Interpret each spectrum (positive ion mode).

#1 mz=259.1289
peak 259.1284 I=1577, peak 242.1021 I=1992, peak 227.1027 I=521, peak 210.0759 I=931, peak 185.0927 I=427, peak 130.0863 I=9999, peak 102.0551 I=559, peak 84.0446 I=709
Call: Likely formula C11H18N2O5 ([M+H]+, ion C11H19N2O5+). Class: Carboxylic acids and derivatives. Eluted at 1.5 min.
Possible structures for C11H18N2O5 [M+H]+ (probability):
  COC(=O)C1CCCN1C(=O)CCC(N)C(=O)O (in silico), p=0.14
  none of these, p=0.86
Peak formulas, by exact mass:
  259.1284 C11H19N2O5+ (precursor)
  242.1021 C11H16NO5+ (NH3 lost)
  227.1027 C10H15N2O4+ (CH4O lost)
  210.0759 C10H12NO4+ (CH7NO lost)
  185.0927 C8H13N2O3+ (C3H6O2 lost)
  130.0863 C6H12NO2+ (C5H7NO3 lost)
  102.0551 C4H8NO2+ (C7H11NO3 lost)
  84.0446 C4H6NO+ (C7H13NO4 lost)

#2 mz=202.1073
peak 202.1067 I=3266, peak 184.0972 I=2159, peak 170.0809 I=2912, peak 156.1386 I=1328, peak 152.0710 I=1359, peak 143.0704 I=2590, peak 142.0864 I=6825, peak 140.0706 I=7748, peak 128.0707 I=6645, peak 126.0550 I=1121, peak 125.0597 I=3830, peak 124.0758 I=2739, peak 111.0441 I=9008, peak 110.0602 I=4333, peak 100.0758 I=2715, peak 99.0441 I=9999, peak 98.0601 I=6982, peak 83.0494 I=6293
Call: Composition C9H16NO4+; not identified further. Possibly formed in the source. Eluted at 1.9 min.
Peak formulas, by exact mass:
  202.1067 C9H16NO4+ (precursor)
  184.0972 C9H14NO3+ (H2O lost)
  170.0809 C8H12NO3+ (CH4O lost)
  152.0710 C8H10NO2+ (CH6O2 lost)
  143.0704 C7H11O3+ (C2H5NO lost)
  142.0864 C7H12NO2+ (C2H4O2 lost)
  140.0706 C7H10NO2+ (C2H6O2 lost)
  128.0707 C6H10NO2+ (C3H6O2 lost)
  126.0550 C6H8NO2+ (C3H8O2 lost)
  125.0597 C7H9O2+ (C2H7NO2 lost)
  124.0758 C7H10NO+ (C2H6O3 lost)
  111.0441 C6H7O2+ (C3H9NO2 lost)
  110.0602 C6H8NO+ (C3H8O3 lost)
  100.0758 C5H10NO+ (C4H6O3 lost)
  99.0441 C5H7O2+ (C4H9NO2 lost)
  98.0601 C5H8NO+ (C4H8O3 lost)
  83.0494 C5H7O+ (C4H9NO3 lost)

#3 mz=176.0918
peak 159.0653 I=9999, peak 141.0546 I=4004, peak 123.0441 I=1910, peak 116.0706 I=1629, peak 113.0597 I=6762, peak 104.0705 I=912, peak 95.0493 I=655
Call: Likely formula C7H10O4 ([M+NH4]+, ion C7H14NO4+). Eluted at 2.1 min.
Peak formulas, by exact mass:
  159.0653 C7H11O4+ (NH3 lost)
  141.0546 C7H9O3+ (H2O + NH3 lost)
  123.0441 C7H7O2+ (2 H2O + NH3 lost)
  113.0597 C6H9O2+ (CH5NO2 lost)
  95.0493 C6H7O+ (CH7NO3 lost)

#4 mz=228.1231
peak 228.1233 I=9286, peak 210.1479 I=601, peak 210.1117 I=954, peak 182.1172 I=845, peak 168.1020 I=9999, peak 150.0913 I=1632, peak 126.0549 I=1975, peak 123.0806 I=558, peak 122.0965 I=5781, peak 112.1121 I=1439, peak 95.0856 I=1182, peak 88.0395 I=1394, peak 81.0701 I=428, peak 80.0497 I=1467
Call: Composition C11H18NO4+; not identified further. Class: Carboxylic acids and derivatives. Eluted at 1.9 min.
Peak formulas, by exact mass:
  228.1233 C11H18NO4+ (precursor)
  210.1117 C11H16NO3+ (H2O lost)
  182.1172 C10H16NO2+ (CH2O2 lost)
  168.1020 C9H14NO2+ (C2H4O2 lost)
  150.0913 C9H12NO+ (C2H6O3 lost)
  126.0549 C6H8NO2+ (C5H10O2 lost)
  123.0806 C8H11O+ (C3H7NO3 lost)
  122.0965 C8H12N+ (C3H6O4 lost)
  112.1121 C7H14N+ (C4H4O4 lost)
  95.0856 C7H11+ (C4H7NO4 lost)
  88.0395 C3H6NO2+ (C8H12O2 lost)
  81.0701 C6H9+ (C5H9NO4 lost)
  80.0497 C5H6N+ (C6H12O4 lost)

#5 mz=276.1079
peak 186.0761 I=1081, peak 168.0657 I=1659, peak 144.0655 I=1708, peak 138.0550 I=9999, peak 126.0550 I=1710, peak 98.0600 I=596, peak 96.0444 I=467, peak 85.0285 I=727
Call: Composition C11H18NO7+; not identified further. Class: Organooxygen compounds. Eluted at 1.6 min.
Peak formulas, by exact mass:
  186.0761 C8H12NO4+ (C3H6O3 lost)
  168.0657 C8H10NO3+ (C3H8O4 lost)
  144.0655 C6H10NO3+ (C5H8O4 lost)
  138.0550 C7H8NO2+ (C4H10O5 lost)
  126.0550 C6H8NO2+ (C5H10O5 lost)
  98.0600 C5H8NO+ (C6H10O6 lost)
  96.0444 C5H6NO+ (C6H12O6 lost)
  85.0285 C4H5O2+ (C7H13NO5 lost)

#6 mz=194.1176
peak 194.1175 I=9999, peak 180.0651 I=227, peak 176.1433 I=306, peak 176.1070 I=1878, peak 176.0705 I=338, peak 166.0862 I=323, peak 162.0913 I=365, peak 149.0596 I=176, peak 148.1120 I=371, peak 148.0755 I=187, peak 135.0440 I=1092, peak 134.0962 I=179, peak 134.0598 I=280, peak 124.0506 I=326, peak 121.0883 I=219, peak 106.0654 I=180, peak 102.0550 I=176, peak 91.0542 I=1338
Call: Composition C11H16NO2+; not identified further. Eluted at 2.0 min.
Peak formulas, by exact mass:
  194.1175 C11H16NO2+ (precursor)
  176.1070 C11H14NO+ (H2O lost)
  166.0862 C9H12NO2+ (C2H4 lost)
  162.0913 C10H12NO+ (CH4O lost)
  149.0596 C9H9O2+ (C2H7N lost)
  148.1120 C10H14N+ (CH2O2 lost)
  148.0755 C9H10NO+ (C2H6O lost)
  135.0440 C8H7O2+ (C3H9N lost)
  134.0962 C9H12N+ (C2H4O2 lost)
  134.0598 C8H8NO+ (C3H8O lost)
  121.0883 C8H11N+•
  106.0654 C7H8N+ (C4H8O2 lost)
  102.0550 C4H8NO2+ (C7H8 lost)
  91.0542 C7H7+ (C4H9NO2 lost)

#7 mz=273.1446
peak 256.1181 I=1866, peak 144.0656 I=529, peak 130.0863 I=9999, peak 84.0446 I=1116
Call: Likely formula C12H20N2O5 ([M+H]+, ion C12H21N2O5+). Class: Carboxylic acids and derivatives. Eluted at 2.0 min.
Possible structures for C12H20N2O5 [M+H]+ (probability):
  COC(=O)C(N)CCC(=O)N1CCCC1C(=O)OC (in silico), p=0.17
  none of these, p=0.83
Peak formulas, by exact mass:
  256.1181 C12H18NO5+ (NH3 lost)
  144.0656 C6H10NO3+ (C6H11NO2 lost)
  130.0863 C6H12NO2+ (C6H9NO3 lost)
  84.0446 C4H6NO+ (C8H15NO4 lost)

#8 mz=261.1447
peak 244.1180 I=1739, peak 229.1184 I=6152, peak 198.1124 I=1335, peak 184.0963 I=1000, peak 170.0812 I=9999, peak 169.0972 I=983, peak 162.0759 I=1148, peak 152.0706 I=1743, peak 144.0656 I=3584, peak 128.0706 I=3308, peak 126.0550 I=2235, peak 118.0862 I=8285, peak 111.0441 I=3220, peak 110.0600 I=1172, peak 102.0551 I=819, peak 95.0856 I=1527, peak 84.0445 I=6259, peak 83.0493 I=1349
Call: Composition C11H21N2O5+; not identified further. Eluted at 1.8 min.
Peak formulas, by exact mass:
  244.1180 C11H18NO5+ (NH3 lost)
  229.1184 C10H17N2O4+ (CH4O lost)
  198.1124 C10H16NO3+ (CH5NO2 lost)
  184.0963 C9H14NO3+ (C2H7NO2 lost)
  170.0812 C8H12NO3+ (C3H9NO2 lost)
  169.0972 C8H13N2O2+ (C3H8O3 lost)
  162.0759 C6H12NO4+ (C5H9NO lost)
  152.0706 C8H10NO2+ (C3H11NO3 lost)
  144.0656 C6H10NO3+ (C5H11NO2 lost)
  128.0706 C6H10NO2+ (C5H11NO3 lost)
  126.0550 C6H8NO2+ (C5H13NO3 lost)
  118.0862 C5H12NO2+ (C6H9NO3 lost)
  111.0441 C6H7O2+ (C5H14N2O3 lost)
  110.0600 C6H8NO+ (C5H13NO4 lost)
  102.0551 C4H8NO2+ (C7H13NO3 lost)
  95.0856 C7H11+ (C4H10N2O5 lost)
  84.0445 C4H6NO+ (C7H15NO4 lost)
  83.0493 C5H7O+ (C6H14N2O4 lost)

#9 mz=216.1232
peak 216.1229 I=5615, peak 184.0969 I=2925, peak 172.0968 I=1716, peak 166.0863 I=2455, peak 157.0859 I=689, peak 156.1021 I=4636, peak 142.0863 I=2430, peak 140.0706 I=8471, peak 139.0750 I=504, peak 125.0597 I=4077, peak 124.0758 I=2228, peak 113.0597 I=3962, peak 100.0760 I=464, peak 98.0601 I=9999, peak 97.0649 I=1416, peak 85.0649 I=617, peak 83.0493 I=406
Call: Composition C10H18NO4+; not identified further. Eluted at 2.2 min.
Peak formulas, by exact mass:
  216.1229 C10H18NO4+ (precursor)
  184.0969 C9H14NO3+ (CH4O lost)
  172.0968 C8H14NO3+ (C2H4O lost)
  166.0863 C9H12NO2+ (CH6O2 lost)
  157.0859 C8H13O3+ (C2H5NO lost)
  156.1021 C8H14NO2+ (C2H4O2 lost)
  142.0863 C7H12NO2+ (C3H6O2 lost)
  140.0706 C7H10NO2+ (C3H8O2 lost)
  139.0750 C8H11O2+ (C2H7NO2 lost)
  125.0597 C7H9O2+ (C3H9NO2 lost)
  124.0758 C7H10NO+ (C3H8O3 lost)
  113.0597 C6H9O2+ (C4H9NO2 lost)
  100.0760 C5H10NO+ (C5H8O3 lost)
  98.0601 C5H8NO+ (C5H10O3 lost)
  97.0649 C6H9O+ (C4H9NO3 lost)
  85.0649 C5H9O+ (C5H9NO3 lost)
  83.0493 C5H7O+ (C5H11NO3 lost)

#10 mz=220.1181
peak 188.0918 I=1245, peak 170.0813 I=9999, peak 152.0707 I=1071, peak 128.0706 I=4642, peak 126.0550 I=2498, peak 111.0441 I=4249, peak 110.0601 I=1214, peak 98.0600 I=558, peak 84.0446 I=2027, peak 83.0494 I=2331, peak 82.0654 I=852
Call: Likely formula C9H17NO5 ([M+H]+, ion C9H18NO5+). Class: Organooxygen compounds. Eluted at 1.9 min.
Peak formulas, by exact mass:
  188.0918 C8H14NO4+ (CH4O lost)
  170.0813 C8H12NO3+ (CH6O2 lost)
  152.0707 C8H10NO2+ (CH8O3 lost)
  128.0706 C6H10NO2+ (C3H8O3 lost)
  126.0550 C6H8NO2+ (C3H10O3 lost)
  111.0441 C6H7O2+ (C3H11NO3 lost)
  110.0601 C6H8NO+ (C3H10O4 lost)
  98.0600 C5H8NO+ (C4H10O4 lost)
  84.0446 C4H6NO+ (C5H12O4 lost)
  83.0494 C5H7O+ (C4H11NO4 lost)
  82.0654 C5H8N+ (C4H10O5 lost)

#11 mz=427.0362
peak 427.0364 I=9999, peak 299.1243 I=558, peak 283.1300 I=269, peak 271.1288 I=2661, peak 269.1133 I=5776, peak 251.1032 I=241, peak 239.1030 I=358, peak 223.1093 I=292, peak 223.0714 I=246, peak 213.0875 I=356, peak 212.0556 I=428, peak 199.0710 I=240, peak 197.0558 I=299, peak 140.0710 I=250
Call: Unknown. Eluted at 2.0 min.

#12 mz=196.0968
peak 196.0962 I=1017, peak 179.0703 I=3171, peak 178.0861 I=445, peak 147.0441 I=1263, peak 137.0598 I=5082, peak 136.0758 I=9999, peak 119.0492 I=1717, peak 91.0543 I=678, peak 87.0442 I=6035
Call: [M+H]+ of C10H13NO3. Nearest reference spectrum Tyrosine methyl ester, COC(=O)C(N)Cc1ccc(O)cc1; the fit is partial, so an isomer is as likely. (Organic acids and derivatives / Carboxylic acids and derivatives). Eluted at 1.5 min.
Peak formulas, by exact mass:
  196.0962 C10H14NO3+ (precursor)
  179.0703 C10H11O3+ (NH3 lost)
  147.0441 C9H7O2+ (CH7NO lost)
  137.0598 C8H9O2+ (C2H5NO lost)
  136.0758 C8H10NO+ (C2H4O2 lost)
  119.0492 C8H7O+ (C2H7NO2 lost)
  91.0543 C7H7+ (C3H7NO3 lost)

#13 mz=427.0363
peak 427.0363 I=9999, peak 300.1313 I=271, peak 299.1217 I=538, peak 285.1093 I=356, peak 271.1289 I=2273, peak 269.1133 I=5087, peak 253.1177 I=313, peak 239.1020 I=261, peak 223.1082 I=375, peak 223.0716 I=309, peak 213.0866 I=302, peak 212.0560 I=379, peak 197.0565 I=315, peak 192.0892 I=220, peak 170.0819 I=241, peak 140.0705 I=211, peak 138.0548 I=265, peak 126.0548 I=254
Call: Not annotated. Eluted at 1.9 min.

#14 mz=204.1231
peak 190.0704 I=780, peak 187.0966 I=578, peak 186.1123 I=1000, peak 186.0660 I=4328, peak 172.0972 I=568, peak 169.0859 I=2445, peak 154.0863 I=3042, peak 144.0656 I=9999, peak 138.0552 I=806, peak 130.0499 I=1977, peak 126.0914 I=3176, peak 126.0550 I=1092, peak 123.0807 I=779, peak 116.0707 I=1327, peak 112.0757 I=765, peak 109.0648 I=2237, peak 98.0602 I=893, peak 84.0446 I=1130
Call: Composition C9H18NO4+; not identified further. Eluted at 2.1 min.
Peak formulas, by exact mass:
  187.0966 C9H15O4+ (NH3 lost)
  186.1123 C9H16NO3+ (H2O lost)
  172.0972 C8H14NO3+ (CH4O lost)
  169.0859 C9H13O3+ (H2O + NH3 lost)
  154.0863 C8H12NO2+ (CH6O2 lost)
  144.0656 C6H10NO3+ (C3H8O lost)
  138.0552 C7H8NO2+ (C2H10O2 lost)
  130.0499 C5H8NO3+ (C4H10O lost)
  126.0914 C7H12NO+ (C2H6O3 lost)
  126.0550 C6H8NO2+ (C3H10O2 lost)
  123.0807 C8H11O+ (CH7NO3 lost)
  116.0707 C5H10NO2+ (C4H8O2 lost)
  112.0757 C6H10NO+ (C3H8O3 lost)
  109.0648 C7H9O+ (C2H9NO3 lost)
  98.0602 C5H8NO+ (C4H10O3 lost)
  84.0446 C4H6NO+ (C5H12O3 lost)

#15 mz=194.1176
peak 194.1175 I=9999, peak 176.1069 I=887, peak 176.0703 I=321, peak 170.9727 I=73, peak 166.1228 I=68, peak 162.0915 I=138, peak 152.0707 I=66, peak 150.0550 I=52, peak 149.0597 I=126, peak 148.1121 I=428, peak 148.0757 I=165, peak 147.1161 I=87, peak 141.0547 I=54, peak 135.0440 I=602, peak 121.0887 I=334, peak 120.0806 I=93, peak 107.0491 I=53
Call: Composition C11H16NO2+; not identified further. Eluted at 1.6 min.
Peak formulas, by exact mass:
  194.1175 C11H16NO2+ (precursor)
  176.1069 C11H14NO+ (H2O lost)
  166.1228 C10H16NO+ (CO lost)
  162.0915 C10H12NO+ (CH4O lost)
  152.0707 C8H10NO2+ (C3H6 lost)
  150.0550 C8H8NO2+ (C3H8 lost)
  149.0597 C9H9O2+ (C2H7N lost)
  148.1121 C10H14N+ (CH2O2 lost)
  148.0757 C9H10NO+ (C2H6O lost)
  135.0440 C8H7O2+ (C3H9N lost)
  121.0887 C8H11N+•
  120.0806 C8H10N+ (C3H6O2 lost)
  107.0491 C7H7O+ (C4H9NO lost)

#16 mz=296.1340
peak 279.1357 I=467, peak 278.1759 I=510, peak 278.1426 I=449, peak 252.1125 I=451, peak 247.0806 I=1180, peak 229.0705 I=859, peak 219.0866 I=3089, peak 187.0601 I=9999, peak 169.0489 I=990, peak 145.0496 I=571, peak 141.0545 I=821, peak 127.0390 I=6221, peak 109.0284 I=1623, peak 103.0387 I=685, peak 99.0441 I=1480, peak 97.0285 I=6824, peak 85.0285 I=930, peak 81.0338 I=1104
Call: Likely formula C11H18O8 ([M+NH4]+, ion C11H22NO8+). Eluted at 2.0 min.
Peak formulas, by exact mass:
  247.0806 C10H15O7+ (CH7NO lost)
  229.0705 C10H13O6+ (CH9NO2 lost)
  219.0866 C9H15O6+ (C2H7NO2 lost)
  187.0601 C8H11O5+ (C3H11NO3 lost)
  169.0489 C8H9O4+ (C3H13NO4 lost)
  145.0496 C6H9O4+ (C5H13NO4 lost)
  141.0545 C7H9O3+ (C4H13NO5 lost)
  127.0390 C6H7O3+ (C5H15NO5 lost)
  109.0284 C6H5O2+ (C5H17NO6 lost)
  103.0387 C4H7O3+ (C7H15NO5 lost)
  99.0441 C5H7O2+ (C6H15NO6 lost)
  97.0285 C5H5O2+ (C6H17NO6 lost)
  85.0285 C4H5O2+
  81.0338 C5H5O+

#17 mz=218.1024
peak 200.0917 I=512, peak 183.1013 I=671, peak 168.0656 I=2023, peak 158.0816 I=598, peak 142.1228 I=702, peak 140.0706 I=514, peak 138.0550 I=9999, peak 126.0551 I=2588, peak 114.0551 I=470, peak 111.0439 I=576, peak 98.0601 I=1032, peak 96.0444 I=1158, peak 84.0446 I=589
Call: Composition C9H16NO5+; not identified further. Class: Organooxygen compounds. Possibly formed in the source. Eluted at 1.4 min.
Peak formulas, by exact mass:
  200.0917 C9H14NO4+ (H2O lost)
  168.0656 C8H10NO3+ (CH6O2 lost)
  158.0816 C7H12NO3+ (C2H4O2 lost)
  140.0706 C7H10NO2+ (C2H6O3 lost)
  138.0550 C7H8NO2+ (C2H8O3 lost)
  126.0551 C6H8NO2+ (C3H8O3 lost)
  114.0551 C5H8NO2+ (C4H8O3 lost)
  111.0439 C6H7O2+ (C3H9NO3 lost)
  98.0601 C5H8NO+ (C4H8O4 lost)
  96.0444 C5H6NO+ (C4H10O4 lost)
  84.0446 C4H6NO+ (C5H10O4 lost)

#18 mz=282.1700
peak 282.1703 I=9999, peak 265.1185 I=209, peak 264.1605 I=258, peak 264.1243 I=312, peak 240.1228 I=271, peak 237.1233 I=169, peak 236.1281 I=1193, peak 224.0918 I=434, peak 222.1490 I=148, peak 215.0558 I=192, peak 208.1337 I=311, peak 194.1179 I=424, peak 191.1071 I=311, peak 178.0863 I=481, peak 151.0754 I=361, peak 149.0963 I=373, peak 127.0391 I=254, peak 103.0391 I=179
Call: Composition C15H24NO4+; not identified further. Eluted at 2.1 min.
Peak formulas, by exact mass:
  282.1703 C15H24NO4+ (precursor)
  264.1605 C15H22NO3+ (H2O lost)
  240.1228 C12H18NO4+ (C3H6 lost)
  236.1281 C13H18NO3+ (C2H6O lost)
  224.0918 C11H14NO4+ (C4H10 lost)
  222.1490 C13H20NO2+ (C2H4O2 lost)
  208.1337 C12H18NO2+ (C3H6O2 lost)
  194.1179 C11H16NO2+ (C4H8O2 lost)
  191.1071 C12H15O2+ (C3H9NO2 lost)
  178.0863 C10H12NO2+ (C5H12O2 lost)
  151.0754 C9H11O2+ (C6H13NO2 lost)
  149.0963 C10H13O+ (C5H11NO3 lost)
  127.0391 C6H7O3+ (C9H17NO lost)
  103.0391 C4H7O3+ (C11H17NO lost)

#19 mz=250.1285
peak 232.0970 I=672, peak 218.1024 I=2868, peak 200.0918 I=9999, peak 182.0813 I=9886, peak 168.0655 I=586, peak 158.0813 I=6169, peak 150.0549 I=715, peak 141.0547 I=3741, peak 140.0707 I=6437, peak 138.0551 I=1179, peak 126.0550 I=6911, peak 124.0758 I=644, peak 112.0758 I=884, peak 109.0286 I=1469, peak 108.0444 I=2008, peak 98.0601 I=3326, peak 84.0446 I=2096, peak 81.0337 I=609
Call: Composition C10H20NO6+; not identified further. Class: Organooxygen compounds. Eluted at 1.8 min.
Peak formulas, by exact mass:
  218.1024 C9H16NO5+ (CH4O lost)
  200.0918 C9H14NO4+ (CH6O2 lost)
  182.0813 C9H12NO3+ (CH8O3 lost)
  168.0655 C8H10NO3+ (C2H10O3 lost)
  158.0813 C7H12NO3+ (C3H8O3 lost)
  150.0549 C8H8NO2+ (C2H12O4 lost)
  141.0547 C7H9O3+ (C3H11NO3 lost)
  140.0707 C7H10NO2+ (C3H10O4 lost)
  138.0551 C7H8NO2+ (C3H12O4 lost)
  126.0550 C6H8NO2+ (C4H12O4 lost)
  124.0758 C7H10NO+ (C3H10O5 lost)
  112.0758 C6H10NO+ (C4H10O5 lost)
  109.0286 C6H5O2+ (C4H15NO4 lost)
  108.0444 C6H6NO+ (C4H14O5 lost)
  98.0601 C5H8NO+ (C5H12O5 lost)
  84.0446 C4H6NO+ (C6H14O5 lost)
  81.0337 C5H5O+ (C5H15NO5 lost)

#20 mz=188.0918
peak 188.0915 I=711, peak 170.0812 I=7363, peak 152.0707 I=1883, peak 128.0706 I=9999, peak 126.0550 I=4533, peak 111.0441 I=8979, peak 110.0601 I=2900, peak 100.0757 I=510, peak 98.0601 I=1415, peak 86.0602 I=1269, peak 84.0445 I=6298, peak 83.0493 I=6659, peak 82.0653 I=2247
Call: Composition C8H14NO4+; not identified further. Class: Organooxygen compounds. Possibly formed in the source. Eluted at 1.9 min.
Peak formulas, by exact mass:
  188.0915 C8H14NO4+ (precursor)
  170.0812 C8H12NO3+ (H2O lost)
  152.0707 C8H10NO2+ (2 H2O lost)
  128.0706 C6H10NO2+ (C2H4O2 lost)
  126.0550 C6H8NO2+ (C2H6O2 lost)
  111.0441 C6H7O2+ (C2H7NO2 lost)
  110.0601 C6H8NO+ (C2H6O3 lost)
  100.0757 C5H10NO+ (C3H4O3 lost)
  98.0601 C5H8NO+ (C3H6O3 lost)
  86.0602 C4H8NO+ (C4H6O3 lost)
  84.0445 C4H6NO+ (C4H8O3 lost)
  83.0493 C5H7O+ (C3H7NO3 lost)
  82.0653 C5H8N+ (C3H6O4 lost)

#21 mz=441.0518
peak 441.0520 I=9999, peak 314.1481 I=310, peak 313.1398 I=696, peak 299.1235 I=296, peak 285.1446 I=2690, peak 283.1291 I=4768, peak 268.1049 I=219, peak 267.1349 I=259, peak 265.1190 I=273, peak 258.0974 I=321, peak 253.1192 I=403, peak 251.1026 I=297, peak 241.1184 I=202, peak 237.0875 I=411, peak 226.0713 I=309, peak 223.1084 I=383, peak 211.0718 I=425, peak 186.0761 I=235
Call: Unassigned. Eluted at 2.2 min.

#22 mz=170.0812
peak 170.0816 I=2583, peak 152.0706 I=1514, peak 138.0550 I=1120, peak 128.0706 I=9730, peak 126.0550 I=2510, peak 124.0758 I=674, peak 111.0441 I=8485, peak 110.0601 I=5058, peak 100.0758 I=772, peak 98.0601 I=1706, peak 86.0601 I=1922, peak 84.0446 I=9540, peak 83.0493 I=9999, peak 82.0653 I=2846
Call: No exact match. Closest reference: 2-Acetamidophenol, CC(=O)Nc1ccccc1O ([M+H]+ 152.0706), shifted by +18.0106 (+H2O). That gives C8H12NO3+. Treat the relationship as a lead only. May be an in-source fragment of scan 20. Eluted at 1.9 min.
Peak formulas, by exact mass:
  170.0816 C8H12NO3+ (precursor)
  152.0706 C8H10NO2+ (H2O lost)
  128.0706 C6H10NO2+ (C2H2O lost)
  111.0441 C6H7O2+ (C2H5NO lost)
  110.0601 C6H8NO+ (C2H4O2 lost)
  100.0758 C5H10NO+ (C3H2O2 lost)
  98.0601 C5H8NO+ (C3H4O2 lost)
  83.0493 C5H7O+ (C3H5NO2 lost)
  82.0653 C5H8N+ (C3H4O3 lost)

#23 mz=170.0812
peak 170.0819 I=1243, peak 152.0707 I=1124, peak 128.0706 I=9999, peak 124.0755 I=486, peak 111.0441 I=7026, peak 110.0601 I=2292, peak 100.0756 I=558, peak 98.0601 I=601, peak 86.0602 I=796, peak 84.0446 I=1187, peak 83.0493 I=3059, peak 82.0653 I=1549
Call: Composition C8H12NO3+; not identified further. Possibly formed in the source. Eluted at 1.4 min.
Peak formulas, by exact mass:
  170.0819 C8H12NO3+ (precursor)
  152.0707 C8H10NO2+ (H2O lost)
  128.0706 C6H10NO2+ (C2H2O lost)
  124.0755 C7H10NO+ (CH2O2 lost)
  111.0441 C6H7O2+ (C2H5NO lost)
  110.0601 C6H8NO+ (C2H4O2 lost)
  100.0756 C5H10NO+ (C3H2O2 lost)
  98.0601 C5H8NO+ (C3H4O2 lost)
  86.0602 C4H8NO+ (C4H4O2 lost)
  84.0446 C4H6NO+ (C4H6O2 lost)
  83.0493 C5H7O+ (C3H5NO2 lost)
  82.0653 C5H8N+ (C3H4O3 lost)

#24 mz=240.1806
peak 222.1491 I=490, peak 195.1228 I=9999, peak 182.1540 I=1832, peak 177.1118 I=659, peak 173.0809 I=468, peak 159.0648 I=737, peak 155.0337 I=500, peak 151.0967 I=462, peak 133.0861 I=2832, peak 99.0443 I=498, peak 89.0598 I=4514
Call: Likely formula C10H22O5 ([M+NH4]+, ion C10H26NO5+). Class: Organooxygen compounds. Eluted at 1.7 min.
Possible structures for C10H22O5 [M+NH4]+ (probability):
  3,6,9,12-Tetraoxatetradecan-1-ol, CCOCCOCCOCCOCCO, p=0.43
  none of these, p=0.57
Peak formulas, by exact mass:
  195.1228 C8H19O5+ (C2H7N lost)
  177.1118 C8H17O4+ (C2H9NO lost)
  151.0967 C6H15O4+ (C4H11NO lost)
  99.0443 C5H7O2+ (C5H19NO3 lost)
  89.0598 C4H9O2+ (C6H17NO3 lost)

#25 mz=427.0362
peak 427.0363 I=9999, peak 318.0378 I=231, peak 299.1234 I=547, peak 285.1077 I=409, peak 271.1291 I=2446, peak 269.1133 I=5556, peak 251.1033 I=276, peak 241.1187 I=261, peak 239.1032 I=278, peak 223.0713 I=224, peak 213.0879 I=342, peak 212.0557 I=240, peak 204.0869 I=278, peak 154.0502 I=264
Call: Unassigned. Eluted at 2.2 min.

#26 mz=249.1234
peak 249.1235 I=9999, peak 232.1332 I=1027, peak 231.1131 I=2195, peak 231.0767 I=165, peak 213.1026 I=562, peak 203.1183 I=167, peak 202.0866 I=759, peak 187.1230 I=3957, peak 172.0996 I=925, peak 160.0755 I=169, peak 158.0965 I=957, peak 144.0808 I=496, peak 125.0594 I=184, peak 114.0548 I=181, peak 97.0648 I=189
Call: Likely formula C13H16N2O3 ([M+H]+, ion C13H17N2O3+). Eluted at 1.4 min.
Peak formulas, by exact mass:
  249.1235 C13H17N2O3+ (precursor)
  231.1131 C13H15N2O2+ (H2O lost)
  213.1026 C13H13N2O+ (2 H2O lost)
  203.1183 C12H15N2O+ (CH2O2 lost)
  202.0866 C12H12NO2+ (CH5NO lost)
  187.1230 C12H15N2+ (CH2O3 lost)
  172.0996 C11H12N2+•
  160.0755 C10H10NO+ (C3H7NO2 lost)
  158.0965 C11H12N+ (C2H5NO3 lost)
  144.0808 C10H10N+ (C3H7NO3 lost)
  125.0594 C7H9O2+ (C6H8N2O lost)
  114.0548 C5H8NO2+ (C8H9NO lost)
  97.0648 C6H9O+ (C7H8N2O2 lost)

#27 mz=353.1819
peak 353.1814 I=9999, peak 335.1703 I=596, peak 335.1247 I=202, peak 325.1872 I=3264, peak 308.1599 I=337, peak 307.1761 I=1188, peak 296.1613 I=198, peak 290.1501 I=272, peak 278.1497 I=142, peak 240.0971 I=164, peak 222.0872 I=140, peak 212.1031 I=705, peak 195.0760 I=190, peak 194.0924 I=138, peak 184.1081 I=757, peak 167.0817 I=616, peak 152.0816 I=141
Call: Composition C16H25N4O5+; not identified further. Eluted at 2.1 min.
Peak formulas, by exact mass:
  353.1814 C16H25N4O5+ (precursor)
  325.1872 C15H25N4O4+ (CO lost)
  308.1599 C15H22N3O4+ (CH3NO lost)
  307.1761 C15H23N4O3+ (CH2O2 lost)
  296.1613 C14H22N3O4+ (C2H3NO lost)
  290.1501 C15H20N3O3+ (CH5NO2 lost)
  278.1497 C14H20N3O3+ (C2H5NO2 lost)
  222.0872 C10H12N3O3+ (C6H13NO2 lost)
  212.1031 C9H14N3O3+ (C7H11NO2 lost)
  195.0760 C9H11N2O3+ (C7H14N2O2 lost)
  194.0924 C9H12N3O2+ (C7H13NO3 lost)
  184.1081 C8H14N3O2+ (C8H11NO3 lost)
  167.0817 C8H11N2O2+ (C8H14N2O3 lost)
  152.0816 C7H10N3O+

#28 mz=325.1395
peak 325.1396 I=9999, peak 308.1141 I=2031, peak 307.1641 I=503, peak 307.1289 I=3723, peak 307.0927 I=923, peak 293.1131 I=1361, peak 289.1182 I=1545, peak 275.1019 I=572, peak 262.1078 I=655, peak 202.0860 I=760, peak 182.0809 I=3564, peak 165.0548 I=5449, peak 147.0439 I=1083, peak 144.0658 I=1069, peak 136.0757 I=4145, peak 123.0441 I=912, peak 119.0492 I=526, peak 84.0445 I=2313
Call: Likely formula C15H20N2O6 ([M+H]+, ion C15H21N2O6+). Class: Carboxylic acids and derivatives. Eluted at 2.2 min.
Peak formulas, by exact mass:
  325.1396 C15H21N2O6+ (precursor)
  307.1289 C15H19N2O5+ (H2O lost)
  293.1131 C14H17N2O5+ (CH4O lost)
  289.1182 C15H17N2O4+ (2 H2O lost)
  275.1019 C14H15N2O4+ (CH6O2 lost)
  262.1078 C14H16NO4+ (CH5NO2 lost)
  202.0860 C12H12NO2+ (C3H9NO4 lost)
  182.0809 C9H12NO3+ (C6H9NO3 lost)
  165.0548 C9H9O3+ (C6H12N2O3 lost)
  147.0439 C9H7O2+ (C6H14N2O4 lost)
  144.0658 C6H10NO3+ (C9H11NO3 lost)
  136.0757 C8H10NO+ (C7H11NO5 lost)
  123.0441 C7H7O2+
  119.0492 C8H7O+
  84.0445 C4H6NO+

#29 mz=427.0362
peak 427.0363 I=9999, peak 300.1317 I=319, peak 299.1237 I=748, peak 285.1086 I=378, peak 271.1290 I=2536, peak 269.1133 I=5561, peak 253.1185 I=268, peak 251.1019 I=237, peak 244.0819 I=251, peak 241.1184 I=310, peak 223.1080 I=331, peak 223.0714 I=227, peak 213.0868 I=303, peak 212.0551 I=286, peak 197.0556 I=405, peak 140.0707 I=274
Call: Not annotated. Eluted at 2.0 min.

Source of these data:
Source given for the study: environmental samples
Method: laboratory 1
Extract: PPL solid-phase extraction
Material: algae extract 15% in marine DOM
Title: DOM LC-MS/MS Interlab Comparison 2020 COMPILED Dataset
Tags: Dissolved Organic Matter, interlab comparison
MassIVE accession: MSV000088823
